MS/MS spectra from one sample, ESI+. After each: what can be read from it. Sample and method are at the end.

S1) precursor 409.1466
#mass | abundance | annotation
81.0699 | 17 | C6H9+
85.0285 | 19 | C4H5O2+
93.0698 | 11 | C7H9+
95.0854 | 17 | C7H11+
106.0862 | 17 | 
107.0855 | 7 | C8H11+
109.1010 | 11 | C8H13+
114.0662 | 13 | 
123.1166 | 14 | C9H15+
133.1009 | 19 | C10H13+
141.0183 | 14 | C6H5O4+
161.1330 | 13 | C12H17+
170.0922 | 11 | 
171.1375 | 14 | C10H19O2+
179.1437 | 22 | C12H19O+
191.1065 | 12 | C12H15O2+
197.1537 | 16 | C12H21O2+
232.0686 | 11 | 
232.1906 | 14 | 
233.1149 | 100 | C12H18NaO3+
245.0924 | 7 | 
409.1452 | 12 | C18H26NaO9+ precursor
ID: Ion C18H26NaO9+, likely [M+Na]+ of C18H26O9; structure open. This ion alone may not settle the call. (p = 0.92). tR 209 s.

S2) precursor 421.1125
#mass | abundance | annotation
73.0286 | 3 | 
85.0284 | 10 | C4H5O2+
95.0127 | 3 | 
95.0490 | 4 | 
105.0334 | 90 | C7H5O+
106.0367 | 3 | 
109.1011 | 10 | C8H13+
113.0232 | 4 | C5H5O3+
123.0551 | 20 | 
131.0338 | 4 | C5H7O4+
141.0181 | 11 | C6H5O4+
167.0338 | 19 | C8H7O4+
167.1066 | 3 | 
191.1061 | 2 | 
209.1168 | 2 | 
228.1382 | 3 | 
245.0806 | 100 | C14H13O4+
246.0838 | 7 | 
ID: Ion C20H21O10+, likely [M+H]+ of C20H20O10; structure open. Class: Organooxygen compounds. (p = 0.99). tR 210 s.

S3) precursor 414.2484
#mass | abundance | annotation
60.0812 | 18 | C3H10N+
81.0700 | 14 | C6H9+
85.0285 | 45 | C4H5O2+
91.0541 | 11 | C7H7+
93.0698 | 10 | C7H9+
95.0852 | 11 | C7H11+
105.0701 | 16 | C8H9+
107.0855 | 14 | C8H11+
109.1009 | 13 | C8H13+
119.0855 | 17 | C9H11+
123.0804 | 13 | C8H11O+
133.1011 | 27 | C10H13+
141.0181 | 16 | C6H5O4+
147.1170 | 25 | C11H15+
149.0964 | 9 | C10H13O+
157.1011 | 16 | C12H13+
161.1321 | 12 | C12H17+
175.1116 | 29 | C12H15O+
193.1225 | 16 | C12H17O2+
221.1541 | 11 | C14H21O2+
237.1475 | 13 | C14H21O3+
414.2466 | 100 | C21H36NO7+ precursor
ID: Ion formula C21H36NO7+; adduct and structure open. (p = 0.93). tR 212 s.

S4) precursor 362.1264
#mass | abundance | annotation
81.0700 | 21 | C6H9+
93.0698 | 18 | C7H9+
95.0855 | 15 | C7H11+
97.0646 | 11 | C6H9O+
99.0438 | 13 | C5H7O2+
101.0232 | 14 | C4H5O3+
121.1010 | 15 | C9H13+
122.0269 | 67 | 
127.0754 | 12 | C7H11O2+
139.1116 | 34 | C9H15O+
151.0753 | 96 | C9H11O2+
163.1118 | 20 | C11H15O+
164.0374 | 41 | C5H10NO3S+
171.1165 | 12 | C13H15+
185.1171 | 56 | C10H17O3+
217.1218 | 27 | C14H17O2+
229.1223 | 11 | 
231.0320 | 100 | C9H11O5S+
235.1321 | 13 | C14H19O3+
247.1326 | 33 | 
327.0897 | 27 | C15H19O6S+ (H2O + NH3 lost)
345.0999 | 19 | C15H21O7S+ (NH3 lost)
ID: Ion formula C15H24NO7S+; adduct and structure open. (p = 0.98). tR 215 s.

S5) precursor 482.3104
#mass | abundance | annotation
76.0395 | 28 | C2H6NO2+
85.0647 | 9 | C5H9O+
95.0853 | 9 | C7H11+
157.1010 | 14 | C12H13+
158.0811 | 17 | C7H12NO3+
159.1168 | 8 | C12H15+
183.1168 | 9 | C14H15+
197.1321 | 10 | C15H17+
199.1479 | 11 | C15H19+
209.1326 | 40 | C16H17+
211.1482 | 12 | C16H19+
223.1478 | 11 | C17H19+
225.1636 | 10 | C17H21+
227.1432 | 27 | C16H19O+
235.1482 | 16 | C18H19+
253.1582 | 15 | C18H21O+
317.2261 | 45 | C24H29+
335.2365 | 100 | C24H31O+
336.2404 | 13 | 
353.2476 | 15 | C24H33O2+
410.2690 | 49 | C26H36NO3+ (H8O4 lost)
428.2797 | 22 | C26H38NO4+ (3 H2O lost)
ID: Ion C26H44NO7+, likely [M+H]+ of C26H43NO7; structure open. Class: Steroids and steroid derivatives. (p = 0.97). tR 218 s.

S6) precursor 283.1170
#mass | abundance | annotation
61.0400 | 6 | 
79.0544 | 3 | 
81.0699 | 4 | C6H9+
91.0541 | 3 | 
93.0698 | 5 | C7H9+
95.0856 | 3 | 
107.0855 | 4 | 
109.0646 | 4 | 
135.0803 | 5 | C9H11O+
163.0754 | 6 | C10H11O2+
165.0546 | 100 | C9H9O3+
166.0581 | 4 | 
179.1066 | 3 | 
205.0860 | 19 | C12H13O3+ (C2H6O3 lost)
219.1017 | 5 | C13H15O3+ (CH2O2 + H2O lost)
223.0965 | 94 | C12H15O4+ (C2H4O2 lost)
224.1002 | 4 | 
237.1121 | 6 | C13H17O4+ (CH2O2 lost)
247.1687 | 4 | 
265.1069 | 12 | C14H17O5+ (H2O lost)
265.1798 | 3 | 
283.1170 | 19 | C14H19O6+ precursor
ID: Tentative composition C14H19O6+. Possibly formed in the source. (p = 0.84). tR 220 s.

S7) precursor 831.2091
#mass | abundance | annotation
181.0104 | 4 | C6H6NaO5+
199.0211 | 14 | C6H8NaO6+
251.0677 | 100 | C14H12NaO3+
252.0711 | 6 | 
427.0995 | 71 | C20H20NaO9+
428.1021 | 8 | 
ID: Ion formula C40H40NaO18+; adduct and structure open. Class: Stilbenes. (p = 0.97). tR 222 s.

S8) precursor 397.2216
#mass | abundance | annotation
69.0701 | 33 | C5H9+
81.0700 | 79 | C6H9+
85.0285 | 34 | C4H5O2+
93.0699 | 37 | C7H9+
95.0855 | 84 | C7H11+
105.0699 | 58 | C8H9+
107.0854 | 55 | C8H11+
109.1012 | 75 | C8H13+
111.1167 | 55 | C8H15+
119.0855 | 100 | C9H11+
121.1011 | 44 | C9H13+
123.1167 | 66 | C9H15+
127.1117 | 30 | C8H15O+
133.1011 | 50 | C10H13+
135.1167 | 56 | C10H15+
145.1012 | 42 | C11H13+
147.1168 | 76 | C11H15+
149.1325 | 37 | C11H17+
159.1169 | 52 | C12H15+
161.1325 | 38 | C12H17+
203.1794 | 98 | C15H23+
221.1901 | 63 | C15H25O+
ID: Ion formula C21H33O7+; adduct and structure open. (p = 1.00). tR 223 s.

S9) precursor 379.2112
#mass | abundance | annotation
71.0494 | 40 | C4H7O+
81.0700 | 89 | C6H9+
93.0698 | 39 | C7H9+
95.0854 | 86 | C7H11+
105.0698 | 59 | C8H9+
107.0856 | 54 | C8H11+
109.1012 | 94 | C8H13+
119.0854 | 100 | C9H11+
121.0647 | 35 | C8H9O+
121.1011 | 47 | C9H13+
123.1169 | 86 | C9H15+
127.1117 | 34 | C8H15O+
133.1010 | 56 | C10H13+
145.1012 | 83 | C11H13+
147.1170 | 49 | C11H15+
157.1010 | 49 | C12H13+
159.1166 | 68 | C12H15+
161.1326 | 37 | C12H17+
171.1170 | 38 | C13H15+
203.1796 | 39 | C15H23+
361.2013 | 39 | C21H29O5+ (H2O lost)
379.2135 | 56 | C21H31O6+ precursor
ID: Ion formula C21H31O6+; adduct and structure open. (p = 1.00). tR 224 s.

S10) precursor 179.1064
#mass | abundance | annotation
79.0542 | 2 | 
91.0541 | 2 | 
95.0489 | 4 | 
105.0334 | 100 | C7H5O+ (C4H10O lost)
105.0698 | 32 | C8H9+ (C3H6O2 lost)
119.0853 | 4 | C9H11+ (C2H4O2 lost)
123.0439 | 42 | C7H7O2+ (C4H8 lost)
132.9695 | 3 | 
133.0646 | 46 | C9H9O+ (C2H6O lost)
133.1007 | 3 | 
151.0752 | 22 | C9H11O2+ (C2H4 lost)
179.1062 | 10 | C11H15O2+ precursor
ID: Ion formula C11H15O2+; adduct and structure open. (p = 1.00). tR 228 s.

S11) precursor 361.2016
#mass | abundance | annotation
60.0812 | 14 | 
81.0699 | 20 | C6H9+
85.0285 | 100 | C4H5O2+
93.0699 | 18 | C7H9+
95.0855 | 18 | C7H11+
107.0854 | 17 | C8H11+
119.0854 | 12 | C9H11+
121.0647 | 18 | C8H9O+
121.1012 | 22 | C9H13+
135.0801 | 11 | C9H11O+
135.1168 | 16 | C10H15+
145.1013 | 14 | C11H13+
163.1118 | 50 | C11H15O+
163.1483 | 10 | C12H19+
201.1275 | 10 | C14H17O+
219.1382 | 13 | C14H19O2+
227.1277 | 14 | C12H19O4+
237.1483 | 12 | C14H21O3+
245.1379 | 11 | C12H21O5+
255.1585 | 18 | C14H23O4+
289.1789 | 22 | C18H25O3+ (C3H4O2 lost)
361.2004 | 72 | C21H29O5+ precursor
ID: Ion C21H29O5+, likely [M+H]+ of C21H28O5; structure open. (p = 0.92). tR 234 s.
Structure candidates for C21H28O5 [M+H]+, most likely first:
- Cortisone, CC12CCC(=O)C=C1CCC1C2C(=O)CC2(C)C1CCC2(O)C(=O)CO (0.31)
- CC12CCC(=O)C=C1CCC1C2C(=O)CC2(C)C(C(=O)CO)CCC12O (0.05)
- CC(=O)C1CCC2C3CCC4=CC(=O)C(O)(O)CC4(C)C3C(=O)CC12C (0.05)
- something else (0.59)

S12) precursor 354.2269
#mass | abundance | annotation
55.0547 | 5 | C4H7+
60.0812 | 18 | C3H10N+
67.0545 | 11 | C5H7+
81.0335 | 6 | C5H5O+
81.0699 | 12 | C6H9+
83.0856 | 13 | C6H11+
85.0284 | 20 | C4H5O2+
86.0964 | 6 | C5H12N+
91.0541 | 10 | C7H7+
93.0698 | 5 | C7H9+
95.0490 | 23 | C6H7O+
95.0855 | 16 | C7H11+
105.0698 | 12 | C8H9+
107.0854 | 12 | C8H11+
109.1011 | 5 | C8H13+
123.1167 | 5 | C9H15+
133.1010 | 30 | C10H13+
144.1019 | 6 | C7H14NO2+
151.1116 | 67 | C10H15O+
189.0544 | 20 | C11H9O3+
274.1432 | 31 | C16H20NO3+ (C3H12O2 lost)
354.2275 | 100 | C19H32NO5+ precursor
ID: Ion formula C19H32NO5+; adduct and structure open. Class: Fatty Acyls. (p = 1.00). tR 235 s.

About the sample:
Organism: Homo sapiens
Mass spectrometer: Q Exactive
Study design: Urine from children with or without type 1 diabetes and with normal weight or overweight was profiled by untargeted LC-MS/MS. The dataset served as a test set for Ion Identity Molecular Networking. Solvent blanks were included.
Method: C18 RP-UHPLC, positive mode, Q Exactive
Material: urine
Project: IIN - Seed Urine Data
Accession: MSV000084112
